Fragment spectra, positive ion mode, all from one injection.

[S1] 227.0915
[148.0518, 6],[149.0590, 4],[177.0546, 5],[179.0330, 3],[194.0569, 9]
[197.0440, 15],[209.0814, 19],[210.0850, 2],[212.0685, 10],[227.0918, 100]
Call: C11H15O5+; most likely C11H14O5 as [M+H]+. No structure assigned. Likely class: Organooxygen compounds. (p = 1.00). It comes off at 4.0 min.
Assigned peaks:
227.0918 precursor
212.0685 C10H12O5+•
209.0814 C11H13O4+ (loss of H2O)
197.0440 C9H9O5+ (loss of C2H6)
194.0569 C10H10O4+•
179.0330 C9H7O4+ (loss of C2H8O)
177.0546 C10H9O3+ (loss of CH6O2)
149.0590 C9H9O2+ (loss of C2H6O3)
148.0518 C9H8O2+•

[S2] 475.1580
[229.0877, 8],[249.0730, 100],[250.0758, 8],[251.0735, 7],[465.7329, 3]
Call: C22H28NaO10+; most likely C11H14O5 as [2M+Na]+. No structure assigned. Likely class: Organooxygen compounds. This ion alone may not settle the call. (p = 0.93). It comes off at 4.1 min.
Assigned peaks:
251.0735 C7H16NaO8+
249.0730 C11H14NaO5+

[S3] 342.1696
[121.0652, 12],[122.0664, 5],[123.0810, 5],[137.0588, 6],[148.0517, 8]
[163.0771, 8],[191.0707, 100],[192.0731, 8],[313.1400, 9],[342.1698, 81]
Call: Ion formula C20H24NO4+; adduct and structure open. (p = 1.00). It comes off at 4.2 min.
Assigned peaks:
342.1698 precursor
191.0707 C11H11O3+ (loss of C9H13NO)
123.0810 C8H11O+
121.0652 C8H9O+

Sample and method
Source: Citrus sinensis
Instrument: maXis 4G
Preparation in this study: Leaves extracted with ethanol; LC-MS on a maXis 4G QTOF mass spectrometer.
Method: maXis 4G LC-MS
Extract: ethanol
Material: leaf
Project: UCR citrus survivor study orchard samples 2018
